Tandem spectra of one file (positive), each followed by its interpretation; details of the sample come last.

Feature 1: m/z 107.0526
50.9905	4
56.9653	3
61.0111	100	C2H5S+ (loss of C2H6O)
62.0144	1
65.0060	35	CH5OS+ (loss of C3H6)
79.0215	25	C2H7OS+ (loss of C2H4)
107.0527	45	C4H11OS+ (precursor)
Interpretation: C4H11OS+; most likely C4H10OS as [M+H]+. No structure assigned. Confidence 0.97. Retention time: 0.5 min.
Possible structures for C4H10OS [M+H]+ (probability): Diethyl sulfoxide, CCS(=O)CC 0.31; C=[SH](=O)CCC 0.04; other 0.65

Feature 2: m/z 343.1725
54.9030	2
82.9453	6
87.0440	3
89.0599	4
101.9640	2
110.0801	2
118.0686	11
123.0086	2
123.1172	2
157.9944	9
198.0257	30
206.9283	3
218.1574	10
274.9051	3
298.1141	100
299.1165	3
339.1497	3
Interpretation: Not annotated. Retention time: 0.5 min.

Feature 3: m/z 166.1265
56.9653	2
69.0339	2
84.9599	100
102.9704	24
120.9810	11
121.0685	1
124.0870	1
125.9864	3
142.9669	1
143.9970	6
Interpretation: Unassigned. Retention time: 0.9 min.

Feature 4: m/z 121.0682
50.9905	12	H3OS+ (loss of C5H10)
56.9653	2
57.0704	9	C4H9+ (loss of CH4OS)
61.0111	10	C2H5S+ (loss of C3H8O)
65.0060	25	CH5OS+ (loss of C4H8)
75.0266	2
79.0215	100	C2H7OS+ (loss of C3H6)
84.9599	9
93.0701	2
97.0078	4
102.9704	2
116.9665	2
118.0466	1
121.0683	32	C5H13OS+ (precursor)
Interpretation: C5H13OS+; most likely C5H12OS as [M+H]+. No structure assigned. Confidence 0.96. Retention time: 0.9 min.

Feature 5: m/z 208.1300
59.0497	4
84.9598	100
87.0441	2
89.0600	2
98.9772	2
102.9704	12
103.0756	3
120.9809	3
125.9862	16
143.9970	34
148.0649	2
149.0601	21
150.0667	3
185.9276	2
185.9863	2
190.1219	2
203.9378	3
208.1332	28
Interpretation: Not annotated. Retention time: 1.3 min.

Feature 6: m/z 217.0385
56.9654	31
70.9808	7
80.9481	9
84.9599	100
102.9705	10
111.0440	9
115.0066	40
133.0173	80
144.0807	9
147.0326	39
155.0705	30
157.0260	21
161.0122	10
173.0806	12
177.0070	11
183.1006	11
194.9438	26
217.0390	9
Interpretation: Unassigned. Retention time: 1.5 min.

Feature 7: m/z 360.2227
56.9617	2
73.0652	2
87.0441	100	C4H7O2+
89.0596	9	C4H9O2+
113.0601	4
117.0911	3
123.1169	3
131.0705	23	C6H11O3+
133.0865	2
175.0967	3
201.1122	3
219.1235	10
232.9285	4
250.9396	4
Interpretation: Ion formula C14H34NO9+; adduct and structure open. Another ion of the same compound would help confirm this. Confidence 0.91. Retention time: 1.6 min.

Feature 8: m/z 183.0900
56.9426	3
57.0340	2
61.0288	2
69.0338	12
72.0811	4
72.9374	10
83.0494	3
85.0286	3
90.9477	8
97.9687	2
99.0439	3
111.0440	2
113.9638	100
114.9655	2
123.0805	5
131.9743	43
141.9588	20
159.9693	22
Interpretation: Not annotated. Retention time: 1.6 min.

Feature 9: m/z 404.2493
58.9237	2
58.9947	2
59.0497	2
73.0287	4
73.0650	3
87.0442	100	C4H7O2+
89.0597	19	C4H9O2+
95.0492	2
113.0593	3
131.0705	14	C6H11O3+
133.0862	11	C6H13O3+
175.0965	10	C8H15O4+
309.7851	2
329.1161	3
339.3730	2
351.2029	2
367.8983	2
Interpretation: Ion formula C16H38NO10+; adduct and structure open. Another ion of the same compound would help confirm this. Confidence 0.90. Retention time: 1.7 min.

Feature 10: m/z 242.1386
72.0447	41	C3H6NO+
72.0812	13	C4H10N+
74.0967	46	C4H12N+
79.0543	2
83.0492	6	C5H7O+
95.0493	15	C6H7O+
95.0860	2
100.0758	100	C5H10NO+
101.0791	2
102.0916	3
123.0441	40	C7H7O2+
142.0863	16	C7H12NO2+
151.0393	48
169.0498	12	C8H9O4+ (loss of C4H11N)
224.1282	28	C12H18NO3+ (loss of H2O)
Interpretation: C12H20NO4+; most likely C12H19NO4 as [M+H]+. No structure assigned. Confidence 0.97. Retention time: 1.8 min.
Possible structures for C12H19NO4 [M+H]+ (probability): CCN(CC)C(=O)C1C2CCC(O2)C1C(=O)O 0.20; CCC(C)NC(=O)C1C2CCC(O2)C1C(=O)O 0.04; other 0.76

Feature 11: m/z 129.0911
55.0548	42	C4H7+ (loss of C3H6O2)
55.9350	11
56.9652	20
57.0342	13	C3H5O+ (loss of C4H8O)
69.0338	32	C4H5O+ (loss of C3H8O)
69.0702	100	C5H9+ (loss of C2H4O2)
73.0652	16	C4H9O+ (loss of C3H4O)
83.0493	33	C5H7O+ (loss of C2H6O)
83.0857	44	C6H11+ (loss of CH2O2)
85.0286	15	C4H5O2+ (loss of C3H8)
86.0064	41
88.9527	91
97.0076	17
106.9630	17
111.0445	11
111.0810	11	C7H11O+ (loss of H2O)
111.9683	20
129.0909	19	C7H13O2+ (precursor)
Interpretation: C7H13O2+; most likely C7H12O2 as [M+H]+. No structure assigned. Confidence 0.91. Retention time: 1.8 min.

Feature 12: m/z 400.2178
52.0671	3
57.0704	3
71.0860	3
77.1036	3
89.0598	71	C4H9O2+
99.0443	16	C5H7O2+
101.0597	50	C5H9O2+
133.0859	42	C6H13O3+
145.0496	100	C6H9O4+
145.0866	4	C7H13O3+
146.0525	5
150.0830	3
177.1128	8	C8H17O4+
189.0760	13	C8H13O5+
202.1599	4
233.1017	16
277.1275	14
365.1809	6	C16H29O9+ (loss of H2O + NH3)
Interpretation: C16H34NO10+; most likely C16H30O10 as [M+NH4]+. No structure assigned. Confidence 0.95. Retention time: 1.9 min.
Possible structures for C16H30O10 [M+NH4]+ (probability): O=C(O)CCC(=O)OCCOCCOCCOCCOCCOCCO (in silico) 0.14; O=C(O)CCOCCOCCOCCOCCOCCOCCC(=O)O 0.03; other 0.83

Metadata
Source given for the study: environmental samples
Instrument: Q Exactive
Preparation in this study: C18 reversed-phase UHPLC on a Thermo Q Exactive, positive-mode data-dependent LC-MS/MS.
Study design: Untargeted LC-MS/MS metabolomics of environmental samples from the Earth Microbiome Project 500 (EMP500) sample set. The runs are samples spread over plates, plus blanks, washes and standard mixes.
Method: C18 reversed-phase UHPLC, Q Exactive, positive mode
Project: EMP 500 Metabolomics
